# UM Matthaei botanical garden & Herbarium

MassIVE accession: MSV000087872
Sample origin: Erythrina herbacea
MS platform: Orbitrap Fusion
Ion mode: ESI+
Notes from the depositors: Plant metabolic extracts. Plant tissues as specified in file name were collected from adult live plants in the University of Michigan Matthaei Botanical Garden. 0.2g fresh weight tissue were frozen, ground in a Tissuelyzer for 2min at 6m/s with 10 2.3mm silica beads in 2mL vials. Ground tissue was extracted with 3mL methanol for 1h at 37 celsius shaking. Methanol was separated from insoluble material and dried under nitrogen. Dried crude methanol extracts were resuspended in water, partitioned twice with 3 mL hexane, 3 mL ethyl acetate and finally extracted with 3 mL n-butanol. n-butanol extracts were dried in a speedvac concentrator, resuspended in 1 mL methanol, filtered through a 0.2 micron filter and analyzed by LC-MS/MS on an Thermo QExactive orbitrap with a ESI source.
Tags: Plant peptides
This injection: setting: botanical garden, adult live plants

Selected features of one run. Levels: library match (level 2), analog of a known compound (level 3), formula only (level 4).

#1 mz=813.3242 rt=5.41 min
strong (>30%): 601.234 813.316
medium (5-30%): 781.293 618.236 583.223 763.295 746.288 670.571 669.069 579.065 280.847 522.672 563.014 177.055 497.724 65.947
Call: Not annotated.

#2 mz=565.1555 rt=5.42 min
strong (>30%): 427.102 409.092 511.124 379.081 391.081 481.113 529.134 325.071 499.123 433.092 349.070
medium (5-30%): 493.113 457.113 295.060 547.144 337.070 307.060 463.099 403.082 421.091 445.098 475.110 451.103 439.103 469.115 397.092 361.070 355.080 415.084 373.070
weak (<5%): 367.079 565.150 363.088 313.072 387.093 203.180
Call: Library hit: Isoschaftoside; C26H28O14; [M+H]+; c12c(O)c(C3OCC(O)C(O)C3O)c(O)c(C3OC(CO)C(O)C(O)C3O)c1oc(-c1ccc(O)cc1)cc2=O. Could also be Schaftoside (O=c1cc(-c2ccc(O)cc2)oc2c(C3OCC(O)C(O)C3O)c(O)c(C3OC(CO)C(O)C(O)C3O)c(O)c12). Compound class: Phenylpropanoids and polyketides > Flavonoids.
Fragment ions: 295.060 C17H11O5+ | 307.060 C18H11O5+ | 325.071 C18H13O6+ | 337.070 C19H13O6+ | 403.082 C23H15O7+ | 421.091 C23H17O8+ | 427.102 C22H19O9+ | 433.092 C24H17O8+ | 439.103 C23H19O9+ | 445.098 C18H21O13+ | 475.110 C19H23O14+ | 481.113 C25H21O10+ | 493.113 C26H21O10+ | 499.123 C25H23O11+ | 511.124 C26H23O11+ | 529.134 C26H25O12+ | 565.150 C26H29O14+ precursor

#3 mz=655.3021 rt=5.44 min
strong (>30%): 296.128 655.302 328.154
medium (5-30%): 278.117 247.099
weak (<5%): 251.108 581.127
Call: No annotation.

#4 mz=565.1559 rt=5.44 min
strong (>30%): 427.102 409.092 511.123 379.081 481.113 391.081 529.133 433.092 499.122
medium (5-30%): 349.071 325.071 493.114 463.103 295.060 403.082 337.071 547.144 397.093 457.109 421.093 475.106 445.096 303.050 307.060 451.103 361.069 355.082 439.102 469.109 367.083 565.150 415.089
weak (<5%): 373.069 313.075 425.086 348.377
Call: [M+H]+, C26H28O14, O=c1cc(-c2ccc(O)cc2)oc2c(C3OC(CO)C(O)C(O)C3O)c(O)c(C3OCC(O)C(O)C3O)c(O)c12, Isoschaftoside [level 2] Ambiguous: Schaftoside (O=c1cc(-c2ccc(O)cc2)oc2c(C3OCC(O)C(O)C3O)c(O)c(C3OC(CO)C(O)C(O)C3O)c(O)c12) fits too. Belongs to Phenylpropanoids and polyketides > Flavonoids.
Fragment ions: 295.060 C17H11O5+ | 307.060 C18H11O5+ | 325.071 C18H13O6+ | 337.071 C19H13O6+ | 355.082 C19H15O7+ | 397.093 C21H17O8+ | 403.082 C23H15O7+ | 421.093 C23H17O8+ | 427.102 C22H19O9+ | 433.092 C24H17O8+ | 439.102 C23H19O9+ | 451.103 C24H19O9+ | 463.103 C25H19O9+ | 481.113 C25H21O10+ | 493.114 C26H21O10+ | 511.123 C26H23O11+ | 529.133 C26H25O12+ | 565.150 C26H29O14+ precursor

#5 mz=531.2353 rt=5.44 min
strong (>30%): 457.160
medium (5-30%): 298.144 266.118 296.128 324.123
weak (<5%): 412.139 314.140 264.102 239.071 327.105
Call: Unassigned.

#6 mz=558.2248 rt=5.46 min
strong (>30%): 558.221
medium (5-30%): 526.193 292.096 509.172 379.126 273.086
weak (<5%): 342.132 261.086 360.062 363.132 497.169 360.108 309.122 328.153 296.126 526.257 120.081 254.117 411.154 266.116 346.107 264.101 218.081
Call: Not annotated.

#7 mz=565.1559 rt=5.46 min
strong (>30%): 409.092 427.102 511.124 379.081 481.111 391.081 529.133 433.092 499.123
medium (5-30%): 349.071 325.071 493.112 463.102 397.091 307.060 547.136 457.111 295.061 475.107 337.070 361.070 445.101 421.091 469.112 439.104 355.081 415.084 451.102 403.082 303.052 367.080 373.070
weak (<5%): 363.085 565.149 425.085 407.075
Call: Putatively Isoschaftoside (C26H28O14, [M+H]+): O=c1cc(-c2ccc(O)cc2)oc2c(C3OC(CO)C(O)C(O)C3O)c(O)c(C3OCC(O)C(O)C3O)c(O)c12 The spectrum does not separate it from Schaftoside (O=c1cc(-c2ccc(O)cc2)oc2c(C3OCC(O)C(O)C3O)c(O)c(C3OC(CO)C(O)C(O)C3O)c(O)c12). Class: Phenylpropanoids and polyketides / Flavonoids.
Fragment ions: 295.061 C17H11O5+ | 307.060 C18H11O5+ | 325.071 C18H13O6+ | 337.070 C19H13O6+ | 355.081 C19H15O7+ | 397.091 C21H17O8+ | 403.082 C23H15O7+ | 427.102 C22H19O9+ | 433.092 C24H17O8+ | 439.104 C23H19O9+ | 451.102 C24H19O9+ | 463.102 C25H19O9+ | 469.112 C24H21O10+ | 493.112 C26H21O10+ | 499.123 C25H23O11+ | 511.124 C26H23O11+

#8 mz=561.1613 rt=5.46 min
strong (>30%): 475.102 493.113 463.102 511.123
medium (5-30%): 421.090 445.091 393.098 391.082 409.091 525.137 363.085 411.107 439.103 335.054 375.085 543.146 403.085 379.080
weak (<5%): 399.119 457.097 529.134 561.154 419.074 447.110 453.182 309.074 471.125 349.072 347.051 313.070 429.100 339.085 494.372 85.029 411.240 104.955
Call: No annotation.

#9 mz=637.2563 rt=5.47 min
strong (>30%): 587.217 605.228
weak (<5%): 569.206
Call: Not annotated.

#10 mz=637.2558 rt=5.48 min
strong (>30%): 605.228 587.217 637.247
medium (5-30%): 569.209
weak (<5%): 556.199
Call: No confident match or formula.

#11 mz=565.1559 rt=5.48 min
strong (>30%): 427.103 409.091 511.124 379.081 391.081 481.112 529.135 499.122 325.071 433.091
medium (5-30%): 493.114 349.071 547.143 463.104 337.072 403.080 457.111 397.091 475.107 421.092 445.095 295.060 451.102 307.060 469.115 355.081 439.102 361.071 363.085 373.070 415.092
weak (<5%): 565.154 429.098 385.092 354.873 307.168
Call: [M+H]+ of Isoschaftoside (C26H28O14); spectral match. c12oc(-c3ccc(O)cc3)cc(=O)c1c(O)c(C1OCC(O)C(O)C1O)c(O)c2C1OC(CO)C(O)C(O)C1O Could also be Schaftoside (O=c1cc(-c2ccc(O)cc2)oc2c(C3OCC(O)C(O)C3O)c(O)c(C3OC(CO)C(O)C(O)C3O)c(O)c12). Class: Flavonoids.
Fragment ions: 295.060 C17H11O5+ | 307.060 C18H11O5+ | 325.071 C18H13O6+ | 337.072 C19H13O6+ | 355.081 C19H15O7+ | 385.092 C20H17O8+ | 397.091 C21H17O8+ | 421.092 C23H17O8+ | 427.103 C22H19O9+ | 433.091 C24H17O8+ | 439.102 C23H19O9+ | 451.102 C24H19O9+ | 463.104 C25H19O9+ | 481.112 C25H21O10+ | 493.114 C26H21O10+ | 511.124 C26H23O11+ | 529.135 C26H25O12+ | 565.154 C26H29O14+ precursor

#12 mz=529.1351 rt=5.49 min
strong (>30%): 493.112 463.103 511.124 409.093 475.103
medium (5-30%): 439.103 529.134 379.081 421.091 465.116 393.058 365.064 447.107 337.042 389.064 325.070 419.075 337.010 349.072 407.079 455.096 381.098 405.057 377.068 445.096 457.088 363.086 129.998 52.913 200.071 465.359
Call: Unknown.

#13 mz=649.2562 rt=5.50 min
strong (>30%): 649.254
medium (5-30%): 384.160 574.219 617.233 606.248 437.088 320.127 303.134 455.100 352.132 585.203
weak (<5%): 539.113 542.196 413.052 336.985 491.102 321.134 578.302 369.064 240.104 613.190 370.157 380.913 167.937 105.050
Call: No annotation.

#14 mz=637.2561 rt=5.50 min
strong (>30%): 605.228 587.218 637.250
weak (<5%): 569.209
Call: No confident match or formula.

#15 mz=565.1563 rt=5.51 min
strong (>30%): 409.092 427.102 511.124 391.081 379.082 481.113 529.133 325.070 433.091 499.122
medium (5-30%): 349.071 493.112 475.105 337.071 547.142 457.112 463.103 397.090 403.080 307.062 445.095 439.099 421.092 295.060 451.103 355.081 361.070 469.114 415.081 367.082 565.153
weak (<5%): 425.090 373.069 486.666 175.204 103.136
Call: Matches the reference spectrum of Isoschaftoside. Formula C26H28O14, ion [M+H]+, structure o1c(-c2ccc(O)cc2)cc(=O)c2c(O)c(C3OCC(O)C(O)C3O)c(O)c(C3OC(CO)C(O)C(O)C3O)c12. The isomer Schaftoside (O=c1cc(-c2ccc(O)cc2)oc2c(C3OCC(O)C(O)C3O)c(O)c(C3OC(CO)C(O)C(O)C3O)c(O)c12) fits about as well. Compound class: Phenylpropanoids and polyketides / Flavonoids.
Fragment ions: 295.060 C17H11O5+ | 325.070 C18H13O6+ | 337.071 C19H13O6+ | 355.081 C19H15O7+ | 367.082 C20H15O7+ | 421.092 C23H17O8+ | 427.102 C22H19O9+ | 451.103 C24H19O9+ | 463.103 C25H19O9+ | 469.114 C24H21O10+ | 481.113 C25H21O10+ | 511.124 C26H23O11+ | 529.133 C26H25O12+ | 565.153 C26H29O14+ precursor

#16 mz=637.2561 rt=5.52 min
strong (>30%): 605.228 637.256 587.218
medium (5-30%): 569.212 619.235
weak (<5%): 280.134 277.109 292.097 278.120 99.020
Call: Unknown.

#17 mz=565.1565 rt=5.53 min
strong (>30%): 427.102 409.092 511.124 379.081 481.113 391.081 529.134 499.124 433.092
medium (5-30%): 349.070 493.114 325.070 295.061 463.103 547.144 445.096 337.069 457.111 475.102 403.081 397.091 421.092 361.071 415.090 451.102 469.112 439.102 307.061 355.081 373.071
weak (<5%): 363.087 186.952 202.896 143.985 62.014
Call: Neutral formula C26H28O14 ([M+H]+); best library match Isoschaftoside, SMILES O=c1cc(-c2ccc(O)cc2)oc2c(C3OC(CO)C(O)C(O)C3O)c(O)c(C3OCC(O)C(O)C3O)c(O)c12. Could also be Schaftoside (O=c1cc(-c2ccc(O)cc2)oc2c(C3OCC(O)C(O)C3O)c(O)c(C3OC(CO)C(O)C(O)C3O)c(O)c12). Compound class: Phenylpropanoids and polyketides / Flavonoids.
Fragment ions: 295.061 C17H11O5+ | 307.061 C18H11O5+ | 355.081 C19H15O7+ | 397.091 C21H17O8+ | 403.081 C23H15O7+ | 421.092 C23H17O8+ | 427.102 C22H19O9+ | 433.092 C24H17O8+ | 439.102 C23H19O9+ | 451.102 C24H19O9+ | 463.103 C25H19O9+ | 469.112 C24H21O10+ | 475.102 C26H19O9+ | 481.113 C25H21O10+ | 493.114 C26H21O10+ | 499.124 C25H23O11+ | 511.124 C26H23O11+ | 529.134 C26H25O12+

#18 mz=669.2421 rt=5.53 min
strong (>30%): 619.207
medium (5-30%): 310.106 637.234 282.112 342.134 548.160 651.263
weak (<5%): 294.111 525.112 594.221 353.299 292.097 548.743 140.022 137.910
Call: Unknown.
